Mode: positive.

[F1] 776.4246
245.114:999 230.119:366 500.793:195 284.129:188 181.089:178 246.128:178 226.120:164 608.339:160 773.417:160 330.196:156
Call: Not annotated. Eluted at 170 s.

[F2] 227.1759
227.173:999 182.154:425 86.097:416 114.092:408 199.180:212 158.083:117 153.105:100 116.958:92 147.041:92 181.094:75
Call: Ion formula C12H23N2O2+; adduct and structure open. Likely class: Carboxylic acids and derivatives. (p = 0.97). Eluted at 170 s.

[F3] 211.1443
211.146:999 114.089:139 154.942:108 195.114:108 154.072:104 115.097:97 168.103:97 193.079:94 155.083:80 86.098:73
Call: No annotation. Eluted at 189 s.

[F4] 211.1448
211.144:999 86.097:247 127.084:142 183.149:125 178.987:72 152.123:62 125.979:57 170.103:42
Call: C11H19N2O2+; most likely C11H18N2O2 as [M+H]+. No structure assigned. Likely class: Carboxylic acids and derivatives. (p = 0.92). Eluted at 210 s.
Ranked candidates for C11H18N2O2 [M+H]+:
  Cyclo(proline-leucine), CC(C)CC1NC(=O)C2CCCN2C1=O, p=0.21
  something else, p=0.79

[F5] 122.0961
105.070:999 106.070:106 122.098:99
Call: Ion formula C8H12N+; adduct and structure open. Likely class: Benzene and substituted derivatives. (p = 0.99). Eluted at 211 s.

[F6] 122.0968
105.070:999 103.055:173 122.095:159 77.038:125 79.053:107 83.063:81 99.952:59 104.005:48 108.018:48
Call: Ion formula C8H12N+; adduct and structure open. (p = 1.00). Eluted at 212 s.

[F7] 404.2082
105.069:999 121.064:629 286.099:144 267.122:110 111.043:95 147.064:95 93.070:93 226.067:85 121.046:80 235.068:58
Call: C22H30NO6+; most likely C22H26O6 as [M+NH4]+. No structure assigned. (p = 0.91). Eluted at 215 s.
Ranked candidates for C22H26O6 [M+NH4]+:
  Cc1ccc(C2OC3COC(c4ccc(C)cc4)OC3C(C(O)CO)O2)cc1, p=0.47
  Cc1ccc(C2OCC(C(O)C(O)C3COC(c4ccc(C)cc4)O3)O2)cc1, p=0.09
  Cc1ccccc1C1OC2COC(c3ccccc3C)OC2C(C(O)CO)O1, p=0.04
  Cc1ccc(C2OCC(C3OC(c4ccc(C)cc4)OC3C(O)CO)O2)cc1, p=0.03
  something else, p=0.37

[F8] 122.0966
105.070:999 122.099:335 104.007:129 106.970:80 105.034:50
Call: Ion formula C8H12N+; adduct and structure open. (p = 1.00). Eluted at 217 s.

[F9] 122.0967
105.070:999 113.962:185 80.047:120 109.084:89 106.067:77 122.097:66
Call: Ion formula C8H12N+; adduct and structure open. (p = 1.00). Eluted at 223 s.

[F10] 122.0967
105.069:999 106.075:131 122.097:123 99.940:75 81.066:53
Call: Ion formula C8H12N+; adduct and structure open. Likely class: Benzene and substituted derivatives. (p = 1.00). Eluted at 227 s.

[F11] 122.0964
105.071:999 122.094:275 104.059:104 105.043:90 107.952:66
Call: Ion formula C8H12N+; adduct and structure open. (p = 0.97). Eluted at 227 s.

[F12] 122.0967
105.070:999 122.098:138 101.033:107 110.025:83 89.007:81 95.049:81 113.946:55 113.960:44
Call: Ion formula C8H12N+; adduct and structure open. (p = 1.00). Eluted at 229 s.

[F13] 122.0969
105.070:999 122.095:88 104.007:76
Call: Ion formula C8H12N+; adduct and structure open. Likely class: Benzene and substituted derivatives. (p = 1.00). Eluted at 235 s.

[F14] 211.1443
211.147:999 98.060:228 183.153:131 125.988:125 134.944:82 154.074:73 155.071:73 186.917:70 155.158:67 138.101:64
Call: Not annotated. Eluted at 262 s.

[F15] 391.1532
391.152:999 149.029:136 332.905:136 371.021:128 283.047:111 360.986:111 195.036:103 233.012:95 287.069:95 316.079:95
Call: Not annotated. Eluted at 268 s.

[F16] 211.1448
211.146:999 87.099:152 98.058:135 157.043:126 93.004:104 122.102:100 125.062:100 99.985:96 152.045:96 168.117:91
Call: Not annotated. Eluted at 311 s.

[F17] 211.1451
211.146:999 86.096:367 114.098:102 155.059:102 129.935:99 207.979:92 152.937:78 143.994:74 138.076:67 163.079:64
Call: Unknown. Eluted at 314 s.

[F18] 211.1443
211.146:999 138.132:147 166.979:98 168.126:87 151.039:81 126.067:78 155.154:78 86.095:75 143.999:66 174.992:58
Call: Unassigned. Eluted at 342 s.

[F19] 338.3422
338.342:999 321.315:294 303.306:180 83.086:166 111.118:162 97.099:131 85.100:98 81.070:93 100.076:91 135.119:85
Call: C22H44NO+; most likely C22H43NO as [M+H]+. No structure assigned. Likely class: Fatty Acyls. (p = 0.97). Eluted at 467 s.

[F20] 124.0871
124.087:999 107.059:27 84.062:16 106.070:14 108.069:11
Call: C6H10N3+; most likely C6H9N3 as [M+H]+. No structure assigned. (p = 0.97). Eluted at 522 s.
Ranked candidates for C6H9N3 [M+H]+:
  benzene-1,3,5-triamine, Nc1cc(N)cc(N)c1, p=0.30
  benzene-1,2,4-triamine, Nc1ccc(N)c(N)c1, p=0.21
  6-hydrazinylcyclohexa-2,3,5-trien-1-amine, NNC1=CC=C=CC1N, p=0.12
  something else, p=0.37

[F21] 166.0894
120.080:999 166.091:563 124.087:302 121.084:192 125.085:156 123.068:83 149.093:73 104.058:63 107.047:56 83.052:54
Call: No confident match or formula. Eluted at 560 s.

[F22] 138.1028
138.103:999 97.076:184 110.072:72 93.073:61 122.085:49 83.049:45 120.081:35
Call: Ion formula C7H12N3+; adduct and structure open. (p = 0.96). Eluted at 600 s.

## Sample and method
Species named by the depositors: Homo sapiens
Acquired on: maXis
Study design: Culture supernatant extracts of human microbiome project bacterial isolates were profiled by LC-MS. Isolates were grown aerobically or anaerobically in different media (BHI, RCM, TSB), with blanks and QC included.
Run details: material: culture supernatant; extract: SPE, 100% methanol elution; setting: aerobic; medium: brain heart infusion broth; strain: Pseudomonas sp. HPB0071; method: C18 reverse phase, positive ESI, maXis Impact HD
Title: HMP cultures full set
MassIVE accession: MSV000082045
